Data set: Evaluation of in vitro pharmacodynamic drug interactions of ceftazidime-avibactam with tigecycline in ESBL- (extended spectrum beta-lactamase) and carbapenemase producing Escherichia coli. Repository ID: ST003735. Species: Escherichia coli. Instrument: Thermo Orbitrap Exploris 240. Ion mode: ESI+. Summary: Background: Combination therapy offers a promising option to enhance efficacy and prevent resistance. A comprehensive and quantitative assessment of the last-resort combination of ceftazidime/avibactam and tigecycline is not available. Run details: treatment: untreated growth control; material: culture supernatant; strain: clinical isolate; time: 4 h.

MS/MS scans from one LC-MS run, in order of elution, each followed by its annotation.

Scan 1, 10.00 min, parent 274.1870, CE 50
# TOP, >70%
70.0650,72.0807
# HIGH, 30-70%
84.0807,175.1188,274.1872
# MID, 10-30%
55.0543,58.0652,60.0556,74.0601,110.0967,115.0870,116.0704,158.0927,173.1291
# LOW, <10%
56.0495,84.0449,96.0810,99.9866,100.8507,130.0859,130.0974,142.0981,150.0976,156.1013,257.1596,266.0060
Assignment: Formula C11H23N5O3, ion [M+H]+. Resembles Valylarginine (CC(C)C(N)C(=O)NC(CCCN=C(N)N)C(=O)O) but not peak for peak; possibly an isomer. Compound class: Organic acids and derivatives > Carboxylic acids and derivatives.
Peak formulas, by exact mass: 55.0543 C4H7+ | 70.0650 C4H8N+ | 72.0807 C4H10N+ | 84.0807 C5H10N+ | 115.0870 C5H11N2O+ | 116.0704 C5H10NO2+ | 130.0974 C5H12N3O+ | 142.0981 C6H12N3O+ | 158.0927 C6H12N3O2+ | 175.1188 C6H15N4O2+ | 257.1596 C11H21N4O3+ | 274.1872 C11H24N5O3+ (precursor)

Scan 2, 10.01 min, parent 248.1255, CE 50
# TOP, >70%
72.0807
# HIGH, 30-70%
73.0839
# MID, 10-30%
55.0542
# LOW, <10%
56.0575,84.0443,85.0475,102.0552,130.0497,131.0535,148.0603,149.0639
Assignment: The ion is C12H19NNaO3+. This ion alone may not settle the call. Confidence 0.91.
Peak formulas, by exact mass: 55.0542 C4H7+ | 72.0807 C4H10N+ | 84.0443 C4H6NO+

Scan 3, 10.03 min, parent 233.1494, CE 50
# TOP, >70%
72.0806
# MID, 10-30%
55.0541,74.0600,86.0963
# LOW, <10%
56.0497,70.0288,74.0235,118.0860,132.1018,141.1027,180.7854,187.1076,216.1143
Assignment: Ion C10H21N2O4+, likely [M+H]+ of C10H20N2O4; structure open. Class: Carboxylic acids and derivatives. Confidence 0.97.
Peak formulas, by exact mass: 55.0541 C4H7+ | 56.0497 C3H6N+ | 70.0288 C3H4NO+ | 72.0806 C4H10N+ | 74.0235 C2H4NO2+ | 74.0600 C3H8NO+ | 86.0963 C5H12N+ | 187.1076 C8H15N2O3+

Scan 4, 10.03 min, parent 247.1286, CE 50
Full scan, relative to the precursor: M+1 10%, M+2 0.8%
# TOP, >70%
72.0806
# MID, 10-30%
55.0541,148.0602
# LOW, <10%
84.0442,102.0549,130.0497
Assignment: C10H18N2O5, seen as [M+H]+. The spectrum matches Val-Glu, CC(C)C(N)C(=O)NC(CCC(=O)O)C(=O)O (MSI level 2). Belongs to Organic acids and derivatives > Carboxylic acids and derivatives.
Peak formulas, by exact mass: 55.0541 C4H7+ | 72.0806 C4H10N+ valine immonium | 84.0442 C4H6NO+ | 102.0549 C4H8NO2+ | 130.0497 C5H8NO3+ | 148.0602 C5H10NO4+ (*NC(CCC(=O)O)C(=O)O)

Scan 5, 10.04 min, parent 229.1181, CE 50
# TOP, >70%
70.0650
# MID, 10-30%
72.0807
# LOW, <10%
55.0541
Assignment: Ion C10H17N2O4+, likely [M+H]+ of C10H16N2O4; structure open. Class: Carboxylic acids and derivatives. Confidence 0.94.
Peak formulas, by exact mass: 70.0650 C4H8N+ | 72.0807 C4H10N+

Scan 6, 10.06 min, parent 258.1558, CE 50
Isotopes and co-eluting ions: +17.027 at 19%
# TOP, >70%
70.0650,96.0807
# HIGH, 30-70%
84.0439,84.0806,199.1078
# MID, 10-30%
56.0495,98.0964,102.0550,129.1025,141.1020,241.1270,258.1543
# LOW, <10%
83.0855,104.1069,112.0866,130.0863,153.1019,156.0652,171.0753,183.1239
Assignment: Best ion formula, uncertain: C10H20N5O3+. Class: Carboxylic acids and derivatives. Confidence 0.83.
Peak formulas, by exact mass: 56.0495 C3H6N+ | 70.0650 C4H8N+ | 83.0855 C6H11+ | 84.0439 C4H6NO+ | 84.0806 C5H10N+ | 96.0807 C6H10N+ | 98.0964 C6H12N+ | 102.0550 C4H8NO2+ | 104.1069 C5H14NO+ | 112.0866 C5H10N3+ | 129.1025 C6H13N2O+ | 130.0863 C6H12NO2+ | 141.1020 C7H13N2O+ | 153.1019 C8H13N2O+ | 156.0652 C7H10NO3+ | 183.1239 C8H15N4O+ | 199.1078 C9H15N2O3+ | 258.1543 C10H20N5O3+ (precursor)

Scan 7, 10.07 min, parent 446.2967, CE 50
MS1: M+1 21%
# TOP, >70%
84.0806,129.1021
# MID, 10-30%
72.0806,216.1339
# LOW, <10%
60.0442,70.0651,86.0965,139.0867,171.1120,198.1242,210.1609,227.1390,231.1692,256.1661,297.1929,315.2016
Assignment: Ion C20H40N5O6+, likely [M+H]+ of C20H39N5O6; structure open. Confidence 0.99.
Peak formulas, by exact mass: 60.0442 C2H6NO+ | 72.0806 C4H10N+ | 84.0806 C5H10N+ | 129.1021 C6H13N2O+ | 216.1339 C9H18N3O3+ | 256.1661 C12H22N3O3+ | 315.2016 C14H27N4O4+

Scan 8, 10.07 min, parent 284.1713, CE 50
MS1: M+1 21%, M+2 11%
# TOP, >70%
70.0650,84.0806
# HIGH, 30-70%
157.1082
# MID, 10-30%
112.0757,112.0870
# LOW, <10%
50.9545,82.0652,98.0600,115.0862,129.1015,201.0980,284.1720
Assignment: The ion is C12H22N5O3+. Class: Carboxylic acids and derivatives. Confidence 0.99.
Peak formulas, by exact mass: 70.0650 C4H8N+ | 82.0652 C5H8N+ | 84.0806 C5H10N+ | 98.0600 C5H8NO+ | 112.0757 C6H10NO+ | 112.0870 C5H10N3+ | 115.0862 C5H11N2O+ | 129.1015 C6H13N2O+ | 157.1082 C6H13N4O+ | 201.0980 C7H13N4O3+ | 284.1720 C12H22N5O3+ (precursor)
